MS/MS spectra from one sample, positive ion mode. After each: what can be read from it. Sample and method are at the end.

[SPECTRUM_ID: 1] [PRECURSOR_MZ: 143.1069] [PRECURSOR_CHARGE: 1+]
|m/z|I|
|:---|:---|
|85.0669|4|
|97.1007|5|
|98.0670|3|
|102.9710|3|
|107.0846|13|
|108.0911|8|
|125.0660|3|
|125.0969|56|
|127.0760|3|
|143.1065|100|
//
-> Likely formula C8H14O2 ([M+H]+, ion C8H15O2+). Estimated probability 0.96. Elutes at 98 s.
Structure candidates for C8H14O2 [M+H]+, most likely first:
- gamma-Octanolactone, CCCCC1CCC(=O)O1: 10%
- 3,6-Octanedione, CCC(=O)CCC(=O)CC: 4%
- 6-methylheptane-2,5-dione, CC(=O)CCC(=O)C(C)C: 4%
- 3-methylheptane-2,6-dione, CC(=O)CCC(C)C(C)=O: 3%
- 2,5-Octanedione, CCCC(=O)CCC(C)=O: 3%
- something else: 76%
Peak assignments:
- 143.1065 = C8H15O2+ (precursor)
- 127.0760 = C7H11O2+ (loss of CH4)
- 125.0969 = C8H13O+ (loss of H2O)
- 107.0846 = C8H11+ (loss of 2 H2O)
- 97.1007 = C7H13+ (loss of CH2O2)

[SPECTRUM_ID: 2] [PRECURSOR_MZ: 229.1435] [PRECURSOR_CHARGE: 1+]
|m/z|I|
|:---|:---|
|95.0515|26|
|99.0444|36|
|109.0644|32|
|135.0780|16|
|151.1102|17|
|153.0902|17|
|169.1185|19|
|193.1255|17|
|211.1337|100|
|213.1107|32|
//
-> The ion is C12H21O4+. Estimated probability 0.93. Elutes at 145 s.
Peak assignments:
- 213.1107 = C11H17O4+ (loss of CH4)
- 211.1337 = C12H19O3+ (loss of H2O)
- 153.0902 = C9H13O2+ (loss of C3H8O2)
- 109.0644 = C7H9O+
- 99.0444 = C5H7O2+

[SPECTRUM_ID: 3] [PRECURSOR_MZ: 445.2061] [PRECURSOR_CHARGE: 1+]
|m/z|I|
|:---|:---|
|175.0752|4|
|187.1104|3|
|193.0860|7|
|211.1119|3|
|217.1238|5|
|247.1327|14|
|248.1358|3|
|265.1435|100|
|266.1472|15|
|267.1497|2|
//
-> [M+H]+ of C21H32O10; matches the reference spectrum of O(C1CC2(C)COC(C)(C1)C2(O)C=CC(C)=CC(=O)O)C1OC(CO)C(O)C(O)C1O. Stereochemistry is not determined. Belongs to Lipids and lipid-like molecules / Prenol lipids. Elutes at 152 s.
Peak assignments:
- 265.1435 = C15H21O4+
- 247.1327 = C15H19O3+
- 217.1238 = C14H17O2+
- 211.1119 = C15H15O+
- 193.0860 = C11H13O3+
- 187.1104 = C13H15O+

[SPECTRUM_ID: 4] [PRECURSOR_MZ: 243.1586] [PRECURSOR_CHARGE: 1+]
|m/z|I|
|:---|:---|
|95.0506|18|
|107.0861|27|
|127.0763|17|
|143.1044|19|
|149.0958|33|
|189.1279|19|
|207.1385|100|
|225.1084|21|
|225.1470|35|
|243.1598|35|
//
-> The ion is C13H23O4+. This ion alone may not settle the call. Estimated probability 0.96. Elutes at 152 s.
Peak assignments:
- 243.1598 = C13H23O4+ (precursor)
- 225.1470 = C13H21O3+ (loss of H2O)
- 207.1385 = C13H19O2+ (loss of 2 H2O)
- 189.1279 = C13H17O+ (loss of 3 H2O)
- 149.0958 = C10H13O+ (loss of C3H10O3)
- 127.0763 = C7H11O2+
- 107.0861 = C8H11+

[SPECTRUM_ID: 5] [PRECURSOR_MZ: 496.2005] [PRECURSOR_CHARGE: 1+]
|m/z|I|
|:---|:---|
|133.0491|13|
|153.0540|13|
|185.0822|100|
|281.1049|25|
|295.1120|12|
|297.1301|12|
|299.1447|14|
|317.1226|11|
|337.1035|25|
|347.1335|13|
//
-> The ion is C20H34NO13+. Estimated probability 0.96. Elutes at 110 s.
Peak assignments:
- 347.1335 = C15H23O9+
- 317.1226 = C14H21O8+
- 185.0822 = C12H11NO+•
- 153.0540 = C8H9O3+
- 133.0491 = C5H9O4+

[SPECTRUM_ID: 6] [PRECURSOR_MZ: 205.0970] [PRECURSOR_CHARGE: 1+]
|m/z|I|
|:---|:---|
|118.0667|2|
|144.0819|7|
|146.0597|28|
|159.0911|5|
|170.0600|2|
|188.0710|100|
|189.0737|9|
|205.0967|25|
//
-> Level 2: Tryptophan | C11H12N2O2 | [M+H]+ | NC(Cc1c[nH]c2ccccc12)C(=O)O The spectrum does not separate it from O=C(O)CNCc1c[nH]c2ccccc12. Compound class: Indoles and derivatives. Elutes at 82 s.
Peak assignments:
- 205.0967 = C11H13N2O2+ (precursor)
- 188.0710 = C11H10NO2+ (loss of NH3)
- 170.0600 = C11H8NO+ (loss of H2O + NH3)
- 159.0911 = C10H11N2+ (loss of CH2O2)
- 146.0597 = C9H8NO+ (loss of C2H5NO)
- 144.0819 = C10H10N+ (loss of CH3NO2)

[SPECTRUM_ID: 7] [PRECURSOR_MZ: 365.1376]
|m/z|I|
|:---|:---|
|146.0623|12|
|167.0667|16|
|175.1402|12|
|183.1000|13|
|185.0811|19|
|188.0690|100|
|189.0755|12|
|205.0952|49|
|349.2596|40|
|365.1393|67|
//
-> Not annotated. Elutes at 86 s.

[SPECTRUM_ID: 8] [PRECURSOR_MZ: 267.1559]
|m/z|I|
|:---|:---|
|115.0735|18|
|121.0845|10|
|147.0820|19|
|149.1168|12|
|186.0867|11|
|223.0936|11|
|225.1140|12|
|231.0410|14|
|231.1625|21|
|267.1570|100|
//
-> Unassigned. Elutes at 112 s.

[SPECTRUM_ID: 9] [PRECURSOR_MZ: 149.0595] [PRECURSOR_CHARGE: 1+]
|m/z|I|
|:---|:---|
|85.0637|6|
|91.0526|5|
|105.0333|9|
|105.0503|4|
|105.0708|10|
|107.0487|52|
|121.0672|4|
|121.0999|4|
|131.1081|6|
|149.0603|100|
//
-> Likely formula C9H8O2 ([M+H]+, ion C9H9O2+). Estimated probability 0.90. Elutes at 156 s.
Structure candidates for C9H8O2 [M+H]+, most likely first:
- 10-oxabicyclo[5.2.1]deca-2,5,8-trien-4-one, O=C1C=CC2C=CC(C=C1)O2: 6%
- 1-(6-oxabicyclo[3.2.1]octa-1(8),2,4-trien-8-yl)ethanone, CC(=O)c1c2cccc1OC2: 4%
- something else: 90%
Peak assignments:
- 149.0603 = C9H9O2+ (precursor)
- 107.0487 = C7H7O+ (loss of C2H2O)
- 105.0708 = C8H9+ (loss of CO2)
- 105.0333 = C7H5O+ (loss of C2H4O)

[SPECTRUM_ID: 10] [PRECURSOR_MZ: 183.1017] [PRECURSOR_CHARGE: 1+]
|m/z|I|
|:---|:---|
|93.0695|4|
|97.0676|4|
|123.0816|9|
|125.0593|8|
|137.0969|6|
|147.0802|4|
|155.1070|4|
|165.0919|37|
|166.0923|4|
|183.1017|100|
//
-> Likely formula C10H14O3 ([M+H]+, ion C10H15O3+). Estimated probability 0.92. Elutes at 120 s.
Peak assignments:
- 183.1017 = C10H15O3+ (precursor)
- 165.0919 = C10H13O2+ (loss of H2O)
- 155.1070 = C9H15O2+ (loss of CO)
- 147.0802 = C10H11O+ (loss of 2 H2O)
- 137.0969 = C9H13O+ (loss of CH2O2)
- 125.0593 = C7H9O2+ (loss of C3H6O)
- 93.0695 = C7H9+ (loss of C3H6O3)

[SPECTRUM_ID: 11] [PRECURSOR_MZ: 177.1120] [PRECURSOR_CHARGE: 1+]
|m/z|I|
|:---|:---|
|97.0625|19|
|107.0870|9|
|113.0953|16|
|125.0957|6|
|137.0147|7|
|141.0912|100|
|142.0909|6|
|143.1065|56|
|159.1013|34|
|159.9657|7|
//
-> Likely formula C8H16O4 ([M+H]+, ion C8H17O4+). Estimated probability 0.93. Elutes at 62 s.
Peak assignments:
- 159.1013 = C8H15O3+ (loss of H2O)
- 141.0912 = C8H13O2+ (loss of 2 H2O)
- 113.0953 = C7H13O+ (loss of CH2O2 + H2O)

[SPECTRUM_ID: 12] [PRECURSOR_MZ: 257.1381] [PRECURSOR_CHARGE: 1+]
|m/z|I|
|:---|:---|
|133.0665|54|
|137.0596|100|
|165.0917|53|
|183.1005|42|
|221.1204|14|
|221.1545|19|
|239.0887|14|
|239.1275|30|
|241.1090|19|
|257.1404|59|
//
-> The ion is C13H21O5+. Estimated probability 0.90. Elutes at 143 s.
Peak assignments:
- 257.1404 = C13H21O5+ (precursor)
- 239.1275 = C13H19O4+ (loss of H2O)
- 183.1005 = C10H15O3+ (loss of C3H6O2)
- 165.0917 = C10H13O2+ (loss of C3H8O3)
- 137.0596 = C8H9O2+

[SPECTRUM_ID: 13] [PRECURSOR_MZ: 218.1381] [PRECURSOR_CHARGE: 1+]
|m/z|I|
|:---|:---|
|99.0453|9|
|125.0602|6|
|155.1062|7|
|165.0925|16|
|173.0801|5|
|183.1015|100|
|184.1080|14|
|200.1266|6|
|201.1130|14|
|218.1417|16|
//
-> Likely formula C10H16O4 ([M+NH4]+, ion C10H20NO4+). Estimated probability 0.93. Elutes at 109 s.
Structure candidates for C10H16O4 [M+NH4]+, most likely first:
- 6,9-dioxo-decanoic acid, CC(=O)CCC(=O)CCCCC(=O)O: 32%
- 2-[1-(carboxymethyl)cyclohexyl]acetic acid, O=C(O)CC1(CC(=O)O)CCCCC1: 5%
- something else: 63%
Peak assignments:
- 201.1130 = C10H17O4+ (loss of NH3)
- 200.1266 = C10H18NO3+ (loss of H2O)
- 183.1015 = C10H15O3+ (loss of H2O + NH3)
- 173.0801 = C8H13O4+ (loss of C2H7N)
- 155.1062 = C9H15O2+ (loss of CH5NO2)
- 125.0602 = C7H9O2+ (loss of C3H11NO2)

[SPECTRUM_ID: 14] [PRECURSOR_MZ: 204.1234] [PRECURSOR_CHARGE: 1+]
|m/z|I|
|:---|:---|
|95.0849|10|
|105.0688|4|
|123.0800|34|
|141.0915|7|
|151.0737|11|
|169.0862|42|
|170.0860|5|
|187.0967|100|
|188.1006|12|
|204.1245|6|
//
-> Likely formula C9H14O4 ([M+NH4]+, ion C9H18NO4+). Estimated probability 0.95. Elutes at 138 s.
Structure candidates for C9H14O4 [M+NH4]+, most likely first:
- 5-(2-Methylpropyl)tetrahydro-2-oxo-3-furancarboxylic acid, CC(C)CC1CC(C(=O)O)C(=O)O1: 12%
- 5-Butyltetrahydro-2-oxo-3-furancarboxylic acid, CCCCC1CC(C(=O)O)C(=O)O1: 5%
- 3-(Carboxymethyl)-2,2-dimethylcyclobutanecarboxylic acid, CC1(C)C(CC(=O)O)CC1C(=O)O: 3%
- 4-butyl-5-oxooxolane-2-carboxylic acid, CCCCC1CC(C(=O)O)OC1=O: 3%
- something else: 77%
Peak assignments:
- 204.1245 = C9H18NO4+ (precursor)
- 187.0967 = C9H15O4+ (loss of NH3)
- 169.0862 = C9H13O3+ (loss of H2O + NH3)
- 141.0915 = C8H13O2+ (loss of CH5NO2)
- 123.0800 = C8H11O+ (loss of CH7NO3)
- 95.0849 = C7H11+

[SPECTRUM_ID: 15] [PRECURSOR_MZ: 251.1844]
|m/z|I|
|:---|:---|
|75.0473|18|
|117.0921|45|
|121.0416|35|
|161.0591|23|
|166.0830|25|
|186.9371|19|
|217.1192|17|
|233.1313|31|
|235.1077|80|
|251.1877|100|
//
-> Unknown. Elutes at 75 s.

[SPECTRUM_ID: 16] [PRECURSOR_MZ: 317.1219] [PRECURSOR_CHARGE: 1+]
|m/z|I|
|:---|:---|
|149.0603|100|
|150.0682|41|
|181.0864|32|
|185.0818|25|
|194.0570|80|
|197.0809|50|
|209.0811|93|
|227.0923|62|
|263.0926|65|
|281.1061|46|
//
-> The ion is C14H21O8+. May be an in-source fragment. Estimated probability 0.98. Elutes at 133 s.
Peak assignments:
- 263.0926 = C14H15O5+ (loss of 3 H2O)
- 227.0923 = C11H15O5+ (loss of C3H6O3)
- 209.0811 = C11H13O4+
- 197.0809 = C10H13O4+
- 194.0570 = C10H10O4+•
- 185.0818 = C9H13O4+
- 181.0864 = C10H13O3+
- 150.0682 = C9H10O2+•
- 149.0603 = C9H9O2+

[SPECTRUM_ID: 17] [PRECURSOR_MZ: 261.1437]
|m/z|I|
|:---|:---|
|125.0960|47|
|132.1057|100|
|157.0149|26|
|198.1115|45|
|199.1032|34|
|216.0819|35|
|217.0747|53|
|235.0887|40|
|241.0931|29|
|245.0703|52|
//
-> Unassigned. Elutes at 73 s.

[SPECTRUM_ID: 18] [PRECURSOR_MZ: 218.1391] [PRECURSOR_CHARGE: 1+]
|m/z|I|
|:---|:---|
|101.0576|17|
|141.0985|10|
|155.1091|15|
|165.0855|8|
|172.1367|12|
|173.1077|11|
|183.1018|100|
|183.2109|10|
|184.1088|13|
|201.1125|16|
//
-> The ion is C10H20NO4+. Estimated probability 0.99. Elutes at 60 s.
Peak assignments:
- 201.1125 = C10H17O4+ (loss of NH3)
- 183.1018 = C10H15O3+ (loss of H2O + NH3)

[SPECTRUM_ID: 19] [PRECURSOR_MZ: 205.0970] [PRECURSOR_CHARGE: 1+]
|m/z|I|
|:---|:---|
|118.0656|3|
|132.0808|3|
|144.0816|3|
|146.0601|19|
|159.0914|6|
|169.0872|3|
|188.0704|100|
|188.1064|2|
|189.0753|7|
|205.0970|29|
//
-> C11H12N2O2, seen as [M+H]+. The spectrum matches Tryptophan, NC(Cc1c[nH]c2ccccc12)C(=O)O (MSI level 2). The spectrum does not separate it from O=C(O)CNCc1c[nH]c2ccccc12. Class: Indoles and derivatives. Elutes at 49 s.
Peak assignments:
- 205.0970 = C11H13N2O2+ (precursor)
- 188.0704 = C11H10NO2+ (loss of NH3)
- 159.0914 = C10H11N2+ (loss of CH2O2)
- 146.0601 = C9H8NO+ (loss of C2H5NO)
- 144.0816 = C10H10N+ (loss of CH3NO2)
- 132.0808 = C9H10N+ (loss of C2H3NO2)
- 118.0656 = C8H8N+ (loss of C3H5NO2)

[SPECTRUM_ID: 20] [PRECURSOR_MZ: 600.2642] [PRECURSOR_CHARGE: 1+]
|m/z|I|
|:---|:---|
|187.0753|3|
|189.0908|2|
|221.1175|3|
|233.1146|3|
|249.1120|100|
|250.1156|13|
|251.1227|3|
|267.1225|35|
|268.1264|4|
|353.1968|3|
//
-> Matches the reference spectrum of Lyoniresinol 9'-glucoside. Formula C28H38O13, ion [M+NH4]+, structure COc1cc(C2c3c(cc(OC)c(O)c3OC)CC(CO)C2COC2OC(CO)C(O)C(O)C2O)cc(OC)c1O. The spectrum does not separate it from COc1cc(C2c3cc(OC)c(OC4OC(CO)C(O)C(O)C4O)c(OC)c3CC(CO)C2CO)cc(OC)c1O. Class: Lignan glycosides. Elutes at 162 s.
Peak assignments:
- 267.1225 = C14H19O5+
- 249.1120 = C14H17O4+

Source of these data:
Organism listed for the study: Homo sapiens
MS platform: maXis
Preparation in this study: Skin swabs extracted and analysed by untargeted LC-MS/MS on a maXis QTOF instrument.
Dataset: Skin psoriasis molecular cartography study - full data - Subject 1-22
